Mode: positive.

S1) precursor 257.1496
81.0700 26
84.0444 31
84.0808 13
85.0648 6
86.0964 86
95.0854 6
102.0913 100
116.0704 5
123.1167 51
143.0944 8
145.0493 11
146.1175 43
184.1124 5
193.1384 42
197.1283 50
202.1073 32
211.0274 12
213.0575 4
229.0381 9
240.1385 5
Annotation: Ion formula C12H21N2O4+; adduct and structure open. It comes off at 2.4 min.
Chance of each structure for C12H20N2O4 [M+H]+: Pyroglutamylleucine methyl ester, COC(=O)C(CC(C)C)NC(=O)C1CCC(=O)N1: 0.18; other: 0.82
Assigned peaks: 202.1073 = C9H16NO4+ loss of C3H5N; 197.1283 = C10H17N2O2+ loss of C2H4O2; 146.1175 = C7H16NO2+ loss of C5H5NO2; 145.0493 = C6H9O4+ loss of C6H12N2; 123.1167 = C9H15+ loss of C3H6N2O4; 116.0704 = C5H10NO2+ loss of C7H11NO2; 102.0913 = C5H12NO+ loss of C7H9NO3; 95.0854 = C7H11+ loss of C5H10N2O4; 86.0964 = C5H12N+ loss of C7H9NO4; 85.0648 = C5H9O+ loss of C7H12N2O3; 84.0808 = C5H10N+ loss of C7H11NO4; 84.0444 = C4H6NO+ loss of C8H15NO3; 81.0700 = C6H9+ loss of C6H12N2O4

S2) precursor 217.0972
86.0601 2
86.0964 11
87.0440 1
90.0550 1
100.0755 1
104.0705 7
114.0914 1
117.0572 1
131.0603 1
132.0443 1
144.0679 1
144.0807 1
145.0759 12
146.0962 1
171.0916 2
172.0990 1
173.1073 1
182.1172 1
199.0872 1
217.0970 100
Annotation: Ion formula C12H13N2O2+; adduct and structure open. It comes off at 0.6 min.
Assigned peaks: 217.0970 = C12H13N2O2+ (precursor); 199.0872 = C12H11N2O+ loss of H2O; 173.1073 = C11H13N2+ loss of CO2; 171.0916 = C11H11N2+ loss of CH2O2; 146.0962 = C10H12N+ loss of C2HNO2; 145.0759 = C9H9N2+ loss of C3H4O2; 144.0807 = C10H10N+ loss of C2H3NO2; 132.0443 = C8H6NO+ loss of C4H7NO; 131.0603 = C8H7N2+ loss of C4H6O2; 90.0550 = C3H8NO2+ loss of C9H5N; 87.0440 = C4H7O2+ loss of C8H6N2; 86.0601 = C4H8NO+ loss of C8H5NO

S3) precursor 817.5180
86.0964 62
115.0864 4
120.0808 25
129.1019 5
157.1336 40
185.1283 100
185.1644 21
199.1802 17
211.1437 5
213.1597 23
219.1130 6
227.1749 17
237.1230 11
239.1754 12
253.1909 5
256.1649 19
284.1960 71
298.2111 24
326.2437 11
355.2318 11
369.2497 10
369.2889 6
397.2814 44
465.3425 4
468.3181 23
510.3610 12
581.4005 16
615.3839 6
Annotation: Likely formula C41H68N8O9 ([M+H]+, ion C41H69N8O9+). It comes off at 3.2 min.
Assigned peaks: 369.2889 = C24H37N2O+; 326.2437 = C17H32N3O3+; 284.1960 = C14H26N3O3+; 256.1649 = C12H22N3O3+; 253.1909 = C14H25N2O2+; 239.1754 = C13H23N2O2+; 237.1230 = C12H17N2O3+; 227.1749 = C12H23N2O2+; 219.1130 = C12H15N2O2+; 213.1597 = C11H21N2O2+; 211.1437 = C11H19N2O2+; 199.1802 = C11H23N2O+; 185.1644 = C10H21N2O+; 185.1283 = C9H17N2O2+; 157.1336 = C8H17N2O+; 129.1019 = C6H13N2O+; 120.0808 = C8H10N+; 115.0864 = C5H11N2O+; 86.0964 = C5H12N+

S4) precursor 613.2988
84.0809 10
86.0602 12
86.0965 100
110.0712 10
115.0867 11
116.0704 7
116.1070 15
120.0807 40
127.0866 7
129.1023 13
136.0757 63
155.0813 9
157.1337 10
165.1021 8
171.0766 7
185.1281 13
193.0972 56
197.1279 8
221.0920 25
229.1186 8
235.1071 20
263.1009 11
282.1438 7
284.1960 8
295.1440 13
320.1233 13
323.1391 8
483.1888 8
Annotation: Likely formula C30H40N6O8 ([M+H]+, ion C30H41N6O8+). It comes off at 2.4 min.
Assigned peaks: 323.1391 = C19H19N2O3+; 320.1233 = C15H18N3O5+; 295.1440 = C18H19N2O2+; 284.1960 = C14H26N3O3+; 282.1438 = C13H20N3O4+; 235.1071 = C12H15N2O3+; 221.0920 = C11H13N2O3+; 197.1279 = C10H17N2O2+; 193.0972 = C10H13N2O2+; 185.1281 = C9H17N2O2+; 171.0766 = C7H11N2O3+; 165.1021 = C9H13N2O+; 157.1337 = C8H17N2O+; 155.0813 = C7H11N2O2+; 136.0757 = C8H10NO+; 129.1023 = C6H13N2O+; 127.0866 = C6H11N2O+; 120.0807 = C8H10N+; 116.1070 = C6H14NO+; 116.0704 = C5H10NO2+; 115.0867 = C5H11N2O+; 110.0712 = C5H8N3+; 86.0965 = C5H12N+; 86.0602 = C4H8NO+; 84.0809 = C5H10N+

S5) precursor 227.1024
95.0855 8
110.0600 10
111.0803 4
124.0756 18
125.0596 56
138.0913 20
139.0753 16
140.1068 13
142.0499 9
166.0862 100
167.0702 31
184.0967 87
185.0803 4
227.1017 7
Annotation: Likely formula C10H14N2O4 ([M+H]+, ion C10H15N2O4+). It comes off at 1.9 min.
Assigned peaks: 227.1017 = C10H15N2O4+ (precursor); 185.0803 = C9H13O4+ loss of CH2N2; 184.0967 = C9H14NO3+ loss of HNCO; 167.0702 = C9H11O3+ loss of CH4N2O; 166.0862 = C9H12NO2+ loss of CH3NO2; 142.0499 = C6H8NO3+ loss of C4H7NO; 140.1068 = C8H14NO+ loss of C2HNO3; 139.0753 = C8H11O2+ loss of C2H4N2O2; 138.0913 = C8H12NO+ loss of C2H3NO3; 125.0596 = C7H9O2+ loss of C3H6N2O2; 124.0756 = C7H10NO+ loss of C3H5NO3; 111.0803 = C7H11O+ loss of C3H4N2O3; 110.0600 = C6H8NO+ loss of C4H7NO3; 95.0855 = C7H11+ loss of C3H4N2O4

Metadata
Species: Homo sapiens
MS platform: Q Exactive
Sample metadata: extract: methanol-water (1:1); material: tooth powder; method: C18 reverse phase, ESI positive, Q Exactive; clinical group: no disease reported
Study: phase2 1000 teeth
